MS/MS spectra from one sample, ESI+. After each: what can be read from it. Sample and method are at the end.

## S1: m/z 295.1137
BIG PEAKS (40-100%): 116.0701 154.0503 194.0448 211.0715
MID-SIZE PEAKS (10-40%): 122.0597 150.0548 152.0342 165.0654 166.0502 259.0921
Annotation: Likely formula C10H18N2O8 ([M+H]+, ion C10H19N2O8+). tR 19 s.
Peak formulas, by exact mass: 259.0921 C10H15N2O6+ (2 H2O lost); 211.0715 C9H11N2O4+ (CH8O4 lost); 194.0448 C9H8NO4+; 166.0502 C8H8NO3+; 165.0654 C8H9N2O2+; 154.0503 C7H8NO3+; 152.0342 C7H6NO3+; 150.0548 C8H8NO2+; 122.0597 C7H8NO+; 116.0701 C5H10NO2+
Candidates for C10H18N2O8 [M+H]+, with the chance of each: NC(=O)CC(NC(C=O)C(O)C(O)C(O)CO)C(=O)O (in silico) 15%; Fructose-asparagine, NC(=O)CC(NCC(=O)C(O)C(O)C(O)CO)C(=O)O 12%; NC(=O)CC(NCC1(O)OCC(O)C(O)C1O)C(=O)O 5%; not listed 68%

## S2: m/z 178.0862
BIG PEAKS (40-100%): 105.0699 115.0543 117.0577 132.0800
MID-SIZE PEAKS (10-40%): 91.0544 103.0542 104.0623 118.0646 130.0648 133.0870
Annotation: The ion is C10H12NO2+. tR 25 s.
Peak formulas, by exact mass: 132.0800 C9H10N+ (CH2O2 lost); 130.0648 C9H8N+ (CH4O2 lost); 118.0646 C8H8N+ (C2H4O2 lost); 117.0577 C8H7N+•; 115.0543 C9H7+ (CH5NO2 lost); 105.0699 C8H9+ (C2H3NO2 lost); 104.0623 C8H8+•; 103.0542 C8H7+ (C2H5NO2 lost); 91.0544 C7H7+ (C3H5NO2 lost)

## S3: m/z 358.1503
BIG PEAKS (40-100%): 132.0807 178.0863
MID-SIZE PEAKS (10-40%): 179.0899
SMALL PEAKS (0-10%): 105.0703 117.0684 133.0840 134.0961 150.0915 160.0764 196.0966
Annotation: Likely formula C16H23NO8 ([M+H]+, ion C16H24NO8+). Class: Carboxylic acids and derivatives. tR 26 s.
Peak formulas, by exact mass: 196.0966 C10H14NO3+; 178.0863 C10H12NO2+; 150.0915 C9H12NO+; 134.0961 C9H12N+; 132.0807 C9H10N+

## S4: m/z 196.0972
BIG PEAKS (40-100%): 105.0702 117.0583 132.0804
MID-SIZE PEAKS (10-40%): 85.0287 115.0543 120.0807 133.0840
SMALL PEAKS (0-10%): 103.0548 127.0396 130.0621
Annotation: Likely formula C10H13NO3 ([M+H]+, ion C10H14NO3+). Class: Carboxylic acids and derivatives. tR 26 s.
Peak formulas, by exact mass: 132.0804 C9H10N+ (CH2O2 + H2O lost); 127.0396 C6H7O3+ (C4H7N lost); 120.0807 C8H10N+ (C2H4O3 lost); 115.0543 C9H7+ (CH7NO3 lost); 105.0702 C8H9+ (C2H5NO3 lost); 103.0548 C8H7+ (C2H7NO3 lost); 85.0287 C4H5O2+
Candidates for C10H13NO3 [M+H]+, with the chance of each: 2-amino-3-[3-(hydroxymethyl)phenyl]propanoic acid, NC(Cc1cccc(CO)c1)C(=O)O 38%; 2-[(2-hydroxy-2-phenylethyl)amino]acetic acid, O=C(O)CNCC(O)c1ccccc1 3%; not listed 59%

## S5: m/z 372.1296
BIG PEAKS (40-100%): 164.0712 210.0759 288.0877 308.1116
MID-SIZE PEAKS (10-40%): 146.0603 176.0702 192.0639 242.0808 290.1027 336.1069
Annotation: Likely formula C16H21NO9 ([M+H]+, ion C16H22NO9+). Class: Carboxylic acids and derivatives. tR 28 s.
Peak formulas, by exact mass: 336.1069 C16H18NO7+ (2 H2O lost); 308.1116 C15H18NO6+ (CH2O2 + H2O lost); 290.1027 C15H16NO5+ (CH6O4 lost); 288.0877 C15H14NO5+ (CH8O4 lost); 242.0808 C14H12NO3+; 210.0759 C10H12NO4+; 176.0702 C10H10NO2+; 164.0712 C9H10NO2+; 146.0603 C9H8NO+

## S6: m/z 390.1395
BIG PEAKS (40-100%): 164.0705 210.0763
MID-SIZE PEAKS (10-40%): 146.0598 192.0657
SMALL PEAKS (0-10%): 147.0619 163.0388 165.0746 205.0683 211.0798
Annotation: The ion is C16H24NO10+. tR 29 s.
Peak formulas, by exact mass: 210.0763 C10H12NO4+; 192.0657 C10H10NO3+; 164.0705 C9H10NO2+; 163.0388 C9H7O3+; 146.0598 C9H8NO+

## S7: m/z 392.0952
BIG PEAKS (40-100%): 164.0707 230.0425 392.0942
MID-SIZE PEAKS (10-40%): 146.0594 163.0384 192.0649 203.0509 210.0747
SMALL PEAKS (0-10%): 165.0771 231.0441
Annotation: Unassigned. tR 32 s.

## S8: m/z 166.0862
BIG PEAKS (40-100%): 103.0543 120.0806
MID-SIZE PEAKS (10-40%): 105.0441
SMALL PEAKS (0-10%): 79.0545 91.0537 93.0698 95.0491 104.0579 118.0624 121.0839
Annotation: C9H11NO2, seen as [M+H]+. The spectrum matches Phenylalanine, NC(Cc1ccccc1)C(=O)O (MSI level 2). (Organic acids and derivatives > Carboxylic acids and derivatives). tR 33 s.
Peak formulas, by exact mass: 120.0806 C8H10N+ phenylalanine immonium; 103.0543 C8H7+ (CH5NO2 lost); 95.0491 C6H7O+ (C3H5NO lost); 93.0698 C7H9+ from *Cc1ccccc1; 91.0537 C7H7+ benzyl/tropylium; 79.0545 C6H7+ from *c1ccccc1

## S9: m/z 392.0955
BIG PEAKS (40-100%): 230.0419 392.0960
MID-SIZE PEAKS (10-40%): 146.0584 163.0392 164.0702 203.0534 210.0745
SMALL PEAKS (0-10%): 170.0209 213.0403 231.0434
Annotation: Likely formula C16H19NO9 ([M+Na]+, ion C16H19NNaO9+). tR 33 s.
Peak formulas, by exact mass: 392.0960 C16H19NNaO9+ (precursor); 230.0419 C10H9NNaO4+; 210.0745 C8H13NNaO4+; 203.0534 C6H12NaO6+; 170.0209 C8H5NNaO2+; 164.0702 C9H10NO2+; 163.0392 C9H7O3+; 146.0584 C7H9NNaO+
Candidates for C16H19NO9 [M+Na]+, with the chance of each: O=C(O)CC1(OC2OC(CO)C(O)C(O)C2O)C(=O)Nc2ccccc21 15%; not listed 85%

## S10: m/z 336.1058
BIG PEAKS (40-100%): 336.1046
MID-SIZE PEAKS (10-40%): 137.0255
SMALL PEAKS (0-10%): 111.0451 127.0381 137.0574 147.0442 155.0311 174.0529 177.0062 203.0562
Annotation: Likely formula C14H19NO7 ([M+Na]+, ion C14H19NNaO7+). This ion alone may not settle the call. tR 38 s.
Peak formulas, by exact mass: 336.1046 C14H19NNaO7+ (precursor); 174.0529 C8H9NNaO2+; 155.0311 C5H8NaO4+; 147.0442 C9H7O2+; 137.0574 C6H10NaO2+; 127.0381 C6H7O3+

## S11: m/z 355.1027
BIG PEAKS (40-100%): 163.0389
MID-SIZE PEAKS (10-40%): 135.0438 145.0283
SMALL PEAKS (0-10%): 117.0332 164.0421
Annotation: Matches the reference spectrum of Chlorogenic Acid. Formula C16H18O9, ion [M+H]+, structure O=C(C=Cc1ccc(O)c(O)c1)OC1CC(O)(C(=O)O)CC(O)C1O. The spectrum does not separate it from Cryptochlorogenic acid (O=C(C=Cc1ccc(O)c(O)c1)OC1C(O)CC(O)(C(=O)O)CC1O). (Organic oxygen compounds > Organooxygen compounds). tR 54 s.
Peak formulas, by exact mass: 163.0389 C9H7O3+; 145.0283 C9H5O2+; 135.0438 C8H7O2+; 117.0332 C8H5O+

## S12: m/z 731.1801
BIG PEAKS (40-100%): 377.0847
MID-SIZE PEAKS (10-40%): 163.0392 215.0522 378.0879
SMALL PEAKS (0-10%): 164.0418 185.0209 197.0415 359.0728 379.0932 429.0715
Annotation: The ion is C32H36NaO18+. Class: Organooxygen compounds. tR 55 s.
Peak formulas, by exact mass: 359.0728 C16H16NaO8+; 215.0522 C7H12NaO6+; 185.0209 C9H6NaO3+; 163.0392 C9H7O3+

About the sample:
Source given for the study: food metagenome
Acquired on: maXis
Preparation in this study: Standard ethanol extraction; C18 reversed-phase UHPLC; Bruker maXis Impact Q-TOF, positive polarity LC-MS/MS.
Sample metadata: method: C18 RP-UHPLC, positive mode, maXis Impact; treatment: cooked; material: cherry; extract: ethanol
Data set: GFOP - Food - Plate12 fruit vegetable
